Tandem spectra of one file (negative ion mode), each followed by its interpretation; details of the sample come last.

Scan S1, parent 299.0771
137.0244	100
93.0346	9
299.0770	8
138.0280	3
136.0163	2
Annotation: Fragment formulas: 137.0244 C7H5O3-, 93.0346 C6H5O-. Likely formula C13H16O8 ([M-H]-, ion C13H15O8-). (p = 0.99). Collision energy 27.5.

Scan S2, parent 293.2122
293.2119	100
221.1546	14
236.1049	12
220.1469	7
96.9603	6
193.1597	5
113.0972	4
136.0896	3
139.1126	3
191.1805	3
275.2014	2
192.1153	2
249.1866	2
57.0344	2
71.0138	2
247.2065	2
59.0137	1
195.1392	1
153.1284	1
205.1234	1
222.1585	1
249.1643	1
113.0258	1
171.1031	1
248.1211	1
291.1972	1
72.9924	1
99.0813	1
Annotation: Fragment formulas: 249.1866 C16H25O2-, 221.1546 C14H21O2-, 193.1597 C13H21O-, 191.1805 C14H23-, 139.1126 C9H15O-, 113.0972 C7H13O-. The ion is C18H29O3-. (p = 1.00). Collision energy 27.5.

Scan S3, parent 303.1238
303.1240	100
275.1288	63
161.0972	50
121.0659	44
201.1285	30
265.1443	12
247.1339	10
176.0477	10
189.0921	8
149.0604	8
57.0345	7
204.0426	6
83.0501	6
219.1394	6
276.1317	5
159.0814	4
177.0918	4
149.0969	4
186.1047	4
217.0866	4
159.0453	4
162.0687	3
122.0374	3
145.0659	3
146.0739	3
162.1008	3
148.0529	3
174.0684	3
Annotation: Main product ions: 275.1288 C16H19O4-, 247.1339 C15H19O3-, 201.1285 C14H17O-, 189.0921 C12H13O2-, 161.0972 C11H13O-, 121.0659 C8H9O-. The ion is C17H19O5-. (p = 1.00). Collision energy 27.5.

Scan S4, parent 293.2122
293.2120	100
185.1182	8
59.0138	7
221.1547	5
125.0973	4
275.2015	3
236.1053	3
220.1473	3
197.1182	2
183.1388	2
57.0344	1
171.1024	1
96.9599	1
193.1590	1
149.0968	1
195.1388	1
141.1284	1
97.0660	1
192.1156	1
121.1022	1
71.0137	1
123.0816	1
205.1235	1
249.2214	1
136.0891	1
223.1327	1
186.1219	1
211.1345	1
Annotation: Fragment formulas: 221.1547 C14H21O2-, 185.1182 C10H17O3-, 125.0973 C8H13O-, 59.0138 C2H3O2-. The ion is C18H29O3-. (p = 1.00). Collision energy 27.5.

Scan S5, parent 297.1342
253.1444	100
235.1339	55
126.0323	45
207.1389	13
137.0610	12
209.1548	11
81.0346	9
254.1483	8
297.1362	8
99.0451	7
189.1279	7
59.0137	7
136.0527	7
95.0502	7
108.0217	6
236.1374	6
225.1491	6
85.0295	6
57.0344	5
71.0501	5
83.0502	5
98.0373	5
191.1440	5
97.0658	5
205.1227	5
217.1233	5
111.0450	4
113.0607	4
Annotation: Peaks explained: 253.1444 C14H21O4-, 235.1339 C14H19O3-. Likely formula C15H22O6 ([M-H]-, ion C15H21O6-). (p = 0.98). Collision energy 27.5.

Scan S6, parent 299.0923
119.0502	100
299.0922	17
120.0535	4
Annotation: Likely formula C17H16O5 ([M-H]-, ion C17H15O5-). (p = 0.96). Collision energy 27.5.

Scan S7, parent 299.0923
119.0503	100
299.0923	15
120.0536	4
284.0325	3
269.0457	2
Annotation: Likely formula C17H16O5 ([M-H]-, ion C17H15O5-). (p = 0.96). Collision energy 27.5.

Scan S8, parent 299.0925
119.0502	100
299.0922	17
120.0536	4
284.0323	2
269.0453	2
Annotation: Likely formula C17H16O5 ([M-H]-, ion C17H15O5-). (p = 0.96). Collision energy 27.5.

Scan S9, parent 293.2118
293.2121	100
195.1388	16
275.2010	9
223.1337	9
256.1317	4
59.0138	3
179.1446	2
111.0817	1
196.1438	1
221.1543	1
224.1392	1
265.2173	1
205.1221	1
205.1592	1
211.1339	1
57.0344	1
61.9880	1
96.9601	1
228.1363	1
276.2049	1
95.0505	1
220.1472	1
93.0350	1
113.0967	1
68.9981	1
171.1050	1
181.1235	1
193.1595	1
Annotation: Main product ions: 223.1337 C13H19O3-, 195.1388 C12H19O2-, 179.1446 C12H19O-, 59.0138 C2H3O2-. The ion is C18H29O3-. Likely class: Fatty Acyls. (p = 1.00). Collision energy 27.5.

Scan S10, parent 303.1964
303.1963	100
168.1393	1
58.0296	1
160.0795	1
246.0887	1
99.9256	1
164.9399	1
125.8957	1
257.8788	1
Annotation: No annotation. Collision energy 27.5.

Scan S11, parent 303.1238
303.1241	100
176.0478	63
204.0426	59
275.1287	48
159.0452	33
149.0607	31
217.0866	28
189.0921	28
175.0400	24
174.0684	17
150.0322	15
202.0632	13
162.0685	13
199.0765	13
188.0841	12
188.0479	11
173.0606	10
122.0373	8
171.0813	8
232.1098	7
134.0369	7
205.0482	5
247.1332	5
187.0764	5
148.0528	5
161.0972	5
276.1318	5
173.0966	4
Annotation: Peaks explained: 199.0765 C13H11O2-, 189.0921 C12H13O2-, 175.0400 C10H7O3-, 173.0606 C11H9O2-, 159.0452 C10H7O2-, 149.0607 C9H9O2-. The ion is C17H19O5-. (p = 0.98). Collision energy 27.5.

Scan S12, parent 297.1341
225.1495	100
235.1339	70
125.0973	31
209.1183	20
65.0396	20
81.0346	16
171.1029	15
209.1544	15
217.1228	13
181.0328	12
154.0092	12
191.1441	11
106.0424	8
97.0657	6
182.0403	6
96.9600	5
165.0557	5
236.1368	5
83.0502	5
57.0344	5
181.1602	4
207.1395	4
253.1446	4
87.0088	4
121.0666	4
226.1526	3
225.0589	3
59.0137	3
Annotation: Fragment formulas: 235.1339 C14H19O3-, 225.1495 C13H21O3-. Likely formula C15H22O6 ([M-H]-, ion C15H21O6-). (p = 0.98). Collision energy 27.5.

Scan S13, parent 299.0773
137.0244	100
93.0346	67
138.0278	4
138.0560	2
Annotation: Fragments: 137.0244 C7H5O3-, 93.0346 C6H5O-. Likely formula C13H16O8 ([M-H]-, ion C13H15O8-). Likely class: Organooxygen compounds. (p = 1.00). Collision energy 27.5.
Chance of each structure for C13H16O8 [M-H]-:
Benzoic acid + 1O, O-Hex, O=C(O)c1ccc(OC2OC(CO)C(O)C(O)C2O)cc1: 0.15
not listed: 0.85

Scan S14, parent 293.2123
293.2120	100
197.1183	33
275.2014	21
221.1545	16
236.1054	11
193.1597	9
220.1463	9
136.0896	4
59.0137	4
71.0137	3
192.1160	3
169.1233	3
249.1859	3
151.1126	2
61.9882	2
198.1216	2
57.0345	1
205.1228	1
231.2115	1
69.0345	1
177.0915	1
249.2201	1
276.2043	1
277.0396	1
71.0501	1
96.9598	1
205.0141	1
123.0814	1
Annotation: Fragment formulas: 221.1545 C14H21O2-, 197.1183 C11H17O3-. The ion is C18H29O3-. (p = 1.00). Collision energy 27.5.

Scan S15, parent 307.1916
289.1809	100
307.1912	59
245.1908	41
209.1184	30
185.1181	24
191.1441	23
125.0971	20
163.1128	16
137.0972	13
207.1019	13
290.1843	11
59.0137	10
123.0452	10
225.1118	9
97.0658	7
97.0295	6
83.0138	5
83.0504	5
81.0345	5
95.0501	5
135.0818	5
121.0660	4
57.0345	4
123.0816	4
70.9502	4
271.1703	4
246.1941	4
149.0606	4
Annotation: Main product ions: 289.1809 C18H25O3-, 209.1184 C12H17O3-, 191.1441 C13H19O-, 185.1181 C10H17O3-. The ion is C18H27O4-. (p = 1.00). Collision energy 27.5.

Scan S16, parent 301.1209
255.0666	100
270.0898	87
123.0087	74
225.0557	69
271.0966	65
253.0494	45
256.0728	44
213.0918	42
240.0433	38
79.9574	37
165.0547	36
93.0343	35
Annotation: Not annotated. Collision energy 27.5.

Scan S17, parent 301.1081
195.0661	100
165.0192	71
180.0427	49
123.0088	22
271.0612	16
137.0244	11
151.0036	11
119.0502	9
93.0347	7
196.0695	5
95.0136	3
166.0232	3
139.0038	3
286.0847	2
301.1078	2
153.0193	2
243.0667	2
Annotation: Peaks explained: 271.0612 C15H11O5-, 195.0661 C10H11O4-, 165.0192 C8H5O4-, 137.0244 C7H5O3-. Likely formula C17H18O5 ([M-H]-, ion C17H17O5-). (p = 0.99). Collision energy 27.5.
Chance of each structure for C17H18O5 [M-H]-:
COc1cc(O)c(C(=O)CCc2ccc(O)cc2)cc1OC (in silico): 0.11
COc1ccc(C(=O)CCc2ccc(O)cc2)c(O)c1OC (in silico): 0.06
not listed: 0.83

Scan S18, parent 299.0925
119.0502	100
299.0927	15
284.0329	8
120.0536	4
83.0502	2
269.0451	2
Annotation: Likely formula C17H16O5 ([M-H]-, ion C17H15O5-). (p = 0.96). Collision energy 27.5.

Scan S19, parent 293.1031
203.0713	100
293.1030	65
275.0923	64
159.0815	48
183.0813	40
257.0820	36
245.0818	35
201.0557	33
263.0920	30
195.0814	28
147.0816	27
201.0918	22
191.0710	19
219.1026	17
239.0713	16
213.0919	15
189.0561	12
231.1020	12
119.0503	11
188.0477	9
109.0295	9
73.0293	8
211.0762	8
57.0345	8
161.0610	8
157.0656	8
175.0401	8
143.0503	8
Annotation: Main product ions: 257.0820 C15H13O4-, 245.0818 C14H13O4-, 203.0713 C12H11O3-, 201.0557 C12H9O3-, 183.0813 C13H11O-, 159.0815 C11H11O-. The ion is C15H17O6-. (p = 1.00). Collision energy 27.5.

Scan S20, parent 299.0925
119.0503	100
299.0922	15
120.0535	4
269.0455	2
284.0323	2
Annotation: Likely formula C17H16O5 ([M-H]-, ion C17H15O5-). (p = 0.96). Collision energy 27.5.

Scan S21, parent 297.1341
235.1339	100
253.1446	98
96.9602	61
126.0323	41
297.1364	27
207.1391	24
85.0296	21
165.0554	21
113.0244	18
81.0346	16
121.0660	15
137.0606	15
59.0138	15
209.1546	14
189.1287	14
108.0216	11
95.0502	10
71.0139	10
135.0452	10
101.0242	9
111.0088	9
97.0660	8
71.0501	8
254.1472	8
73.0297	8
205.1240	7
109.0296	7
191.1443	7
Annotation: Main product ions: 253.1446 C14H21O4-, 235.1339 C14H19O3-, 207.1391 C13H19O2-, 85.0296 C4H5O2-. Likely formula C15H22O6 ([M-H]-, ion C15H21O6-). (p = 0.97). Collision energy 27.5.

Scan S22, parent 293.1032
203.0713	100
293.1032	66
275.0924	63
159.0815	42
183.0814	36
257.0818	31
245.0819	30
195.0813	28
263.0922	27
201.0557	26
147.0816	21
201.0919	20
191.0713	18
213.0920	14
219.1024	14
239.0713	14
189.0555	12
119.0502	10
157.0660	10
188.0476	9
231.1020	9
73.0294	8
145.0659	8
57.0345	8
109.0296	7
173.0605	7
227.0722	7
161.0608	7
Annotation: Peaks explained: 275.0924 C15H15O5-, 257.0818 C15H13O4-, 245.0819 C14H13O4-, 203.0713 C12H11O3-, 183.0814 C13H11O-, 159.0815 C11H11O-. The ion is C15H17O6-. (p = 1.00). Collision energy 27.5.

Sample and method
Species named by the depositors: Helianthus annuus
MS platform: Q Exactive
Project: Reference metabolome of Helianthus annuus, several tissues, redundant spectra removed
